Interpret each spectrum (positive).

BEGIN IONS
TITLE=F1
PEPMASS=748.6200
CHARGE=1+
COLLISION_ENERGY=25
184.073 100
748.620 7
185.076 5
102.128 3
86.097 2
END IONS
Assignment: Level 3: PC O-34:0 | C42H86NO7P | [M+H]+. Eluted at 13.2 min.

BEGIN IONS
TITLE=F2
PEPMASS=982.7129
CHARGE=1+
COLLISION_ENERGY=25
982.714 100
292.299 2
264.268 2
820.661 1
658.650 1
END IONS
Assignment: Lipid Hex2Cer 41:1;O2 (C53H101NO13, [M+Na]+); chains and positions are not fixed. This ion alone may not settle the call. Eluted at 13.3 min.

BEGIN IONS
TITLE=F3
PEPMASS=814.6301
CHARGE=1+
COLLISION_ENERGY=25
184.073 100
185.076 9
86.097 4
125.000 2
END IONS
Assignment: Likely formula C46H88NO8P ([M+H]+, ion C46H89NO8P+). Likely class: Glycerophospholipids. Eluted at 13.2 min.

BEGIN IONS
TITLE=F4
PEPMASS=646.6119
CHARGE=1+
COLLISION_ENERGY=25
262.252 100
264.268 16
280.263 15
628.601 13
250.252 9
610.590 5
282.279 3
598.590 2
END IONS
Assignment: Assigned ions: 628.601 C42H78NO2+, 280.263 C18H34NO+, 264.268 C18H34N+, 262.252 C18H32N+, 250.252 C17H32N+. Lipid Cer 42:3;O2 (C42H79NO3, [M+H]+); chains and positions are not fixed. Eluted at 13.2 min.

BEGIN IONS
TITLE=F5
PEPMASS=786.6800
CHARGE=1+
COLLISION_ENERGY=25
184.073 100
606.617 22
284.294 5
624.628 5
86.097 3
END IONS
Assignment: The precursor loses C6H10O5 (an anhydrohexose) to 624.628, C6H12O6 (a hexose) to 606.617. Lipid HexCer 40:0;O2 (C46H91NO8, [M+H]+), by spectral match. Eluted at 13.5 min.

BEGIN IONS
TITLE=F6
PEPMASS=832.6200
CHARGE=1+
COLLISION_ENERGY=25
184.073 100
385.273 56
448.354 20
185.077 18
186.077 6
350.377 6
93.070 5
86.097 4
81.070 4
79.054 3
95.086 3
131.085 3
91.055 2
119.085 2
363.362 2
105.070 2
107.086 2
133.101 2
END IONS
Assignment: The ion is C49H87NO7P+. Likely class: Glycerophospholipids. Eluted at 13.4 min.

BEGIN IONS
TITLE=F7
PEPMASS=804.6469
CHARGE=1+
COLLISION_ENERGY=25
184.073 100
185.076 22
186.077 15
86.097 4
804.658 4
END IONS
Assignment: Likely formula C45H90NO8P ([M+H]+, ion C45H91NO8P+). Likely class: Glycerophospholipids. Eluted at 13.3 min.

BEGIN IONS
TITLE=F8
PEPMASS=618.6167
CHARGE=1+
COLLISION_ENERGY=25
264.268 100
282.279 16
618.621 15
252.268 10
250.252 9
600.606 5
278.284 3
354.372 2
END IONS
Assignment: The ion is C41H80NO2+. Likely class: Sphingolipids. Eluted at 13.2 min.

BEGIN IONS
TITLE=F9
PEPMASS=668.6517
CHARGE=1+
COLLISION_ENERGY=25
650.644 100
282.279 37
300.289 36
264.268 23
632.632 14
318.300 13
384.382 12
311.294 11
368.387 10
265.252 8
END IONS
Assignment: Fragments: 650.644 C42H84NO3+, 300.289 C18H38NO2+, 282.279 C18H36NO+. Likely formula C42H85NO4 ([M+H]+, ion C42H86NO4+). Likely class: Sphingolipids. Eluted at 13.2 min.

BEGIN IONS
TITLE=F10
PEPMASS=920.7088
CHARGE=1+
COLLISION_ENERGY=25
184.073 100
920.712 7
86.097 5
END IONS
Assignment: Fragment formulas: 184.073 C5H15NO4P+, 86.097 C5H12N+. [M+H]+ of PC 46:5, C54H98NO8P (rule-based lipid annotation). Eluted at 13.3 min.

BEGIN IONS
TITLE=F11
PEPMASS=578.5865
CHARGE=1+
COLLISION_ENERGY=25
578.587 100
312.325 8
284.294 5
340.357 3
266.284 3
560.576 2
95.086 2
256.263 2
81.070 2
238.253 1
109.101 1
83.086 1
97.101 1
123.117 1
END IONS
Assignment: The ion is C38H76NO2+. Likely class: Sphingolipids. Eluted at 13.4 min.

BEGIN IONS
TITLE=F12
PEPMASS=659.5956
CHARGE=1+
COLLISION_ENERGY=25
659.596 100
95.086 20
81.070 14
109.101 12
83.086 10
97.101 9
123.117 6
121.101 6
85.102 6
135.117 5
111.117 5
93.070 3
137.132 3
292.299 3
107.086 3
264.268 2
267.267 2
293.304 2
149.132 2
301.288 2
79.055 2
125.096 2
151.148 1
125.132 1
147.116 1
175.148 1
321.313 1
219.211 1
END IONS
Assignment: Main product ions: 95.086 C7H11+, 81.070 C6H9+. Best ion formula, uncertain: C43H79O4+. Eluted at 13.3 min.

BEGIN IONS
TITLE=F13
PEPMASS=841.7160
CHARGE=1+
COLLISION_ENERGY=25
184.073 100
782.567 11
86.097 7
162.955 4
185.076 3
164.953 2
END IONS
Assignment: Fragment formulas: 184.073 C5H15NO4P+, 86.097 C5H12N+. SM 44:2;O2, C49H97N2O6P, [M+H]+; sphingomyelin by its class-specific fragments. Sum composition; the individual chains are not resolved. Eluted at 13.3 min.

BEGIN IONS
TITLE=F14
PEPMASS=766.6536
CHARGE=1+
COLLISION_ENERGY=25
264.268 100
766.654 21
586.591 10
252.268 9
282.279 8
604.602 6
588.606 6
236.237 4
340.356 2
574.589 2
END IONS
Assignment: Fragment formulas: 264.268 C18H34N+, 252.268 C17H34N+. Likely formula C46H89NO8 ([M+H-H2O]+, ion C46H88NO7+). Likely class: Sphingolipids. Eluted at 13.2 min.

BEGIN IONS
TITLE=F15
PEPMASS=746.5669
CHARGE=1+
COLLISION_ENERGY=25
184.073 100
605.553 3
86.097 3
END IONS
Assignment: Lipid PC 33:1 (C41H80NO8P, [M+H]+); chains and positions are not fixed. Eluted at 13.2 min.

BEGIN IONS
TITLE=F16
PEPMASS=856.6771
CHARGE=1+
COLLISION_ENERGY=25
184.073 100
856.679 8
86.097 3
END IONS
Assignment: Likely formula C49H94NO8P ([M+H]+, ion C49H95NO8P+). Likely class: Glycerophospholipids. Eluted at 13.3 min.

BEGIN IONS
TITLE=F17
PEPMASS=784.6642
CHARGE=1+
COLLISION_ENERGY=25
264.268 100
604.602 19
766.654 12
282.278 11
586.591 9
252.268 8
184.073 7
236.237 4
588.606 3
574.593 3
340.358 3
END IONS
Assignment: Assigned ions: 766.654 C46H88NO7+, 604.602 C40H78NO2+, 586.591 C40H76NO+, 282.278 C18H36NO+, 264.268 C18H34N+, 252.268 C17H34N+. [M+H]+ of HexCer 18:1;O2/22:0, C46H89NO8 (rule-based lipid annotation). Double-bond positions are not determined. Eluted at 13.2 min.

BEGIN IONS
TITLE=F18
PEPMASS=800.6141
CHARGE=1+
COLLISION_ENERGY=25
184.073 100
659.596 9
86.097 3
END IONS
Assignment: Fragments: 659.596 C43H79O4+, 184.073 C5H15NO4P+. The ion is C45H87NO8P+. Likely class: Glycerophospholipids. Eluted at 13.2 min.

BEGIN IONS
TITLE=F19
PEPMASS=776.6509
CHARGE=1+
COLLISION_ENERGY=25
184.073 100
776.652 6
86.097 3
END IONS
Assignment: Likely formula C44H90NO7P ([M+H]+, ion C44H91NO7P+). Likely class: Glycerophospholipids. Eluted at 13.4 min.

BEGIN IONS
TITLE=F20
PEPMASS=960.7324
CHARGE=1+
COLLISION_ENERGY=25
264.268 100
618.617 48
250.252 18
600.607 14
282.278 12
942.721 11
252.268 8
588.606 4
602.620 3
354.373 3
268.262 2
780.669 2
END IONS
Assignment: Peaks explained: 618.617 C41H80NO2+, 600.607 C41H78NO+, 282.278 C18H36NO+, 264.268 C18H34N+, 252.268 C17H34N+, 250.252 C17H32N+. Likely formula C53H101NO13 ([M+H]+, ion C53H102NO13+). Eluted at 13.3 min.

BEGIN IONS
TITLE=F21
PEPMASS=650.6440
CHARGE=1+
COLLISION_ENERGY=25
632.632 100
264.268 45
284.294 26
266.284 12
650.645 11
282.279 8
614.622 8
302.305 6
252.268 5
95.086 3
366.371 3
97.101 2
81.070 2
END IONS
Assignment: Fragment formulas: 632.632 C42H82NO2+, 284.294 C18H38NO+, 266.284 C18H36N+, 264.268 C18H34N+. [M+H]+ of Cer 18:1;O2/24:0, C42H83NO3 (rule-based lipid annotation). Eluted at 13.4 min.

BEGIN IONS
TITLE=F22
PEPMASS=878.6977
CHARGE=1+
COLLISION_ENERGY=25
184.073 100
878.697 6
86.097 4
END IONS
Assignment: Likely formula C52H96NO7P ([M+H]+, ion C52H97NO7P+). Likely class: Glycerophospholipids. Eluted at 13.5 min.

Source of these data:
Source: Homo sapiens
Instrument: ABI Sciex 6600 TripleTOF
Material: Cultured cells
Genotype: circLARP2 knockout
Strain: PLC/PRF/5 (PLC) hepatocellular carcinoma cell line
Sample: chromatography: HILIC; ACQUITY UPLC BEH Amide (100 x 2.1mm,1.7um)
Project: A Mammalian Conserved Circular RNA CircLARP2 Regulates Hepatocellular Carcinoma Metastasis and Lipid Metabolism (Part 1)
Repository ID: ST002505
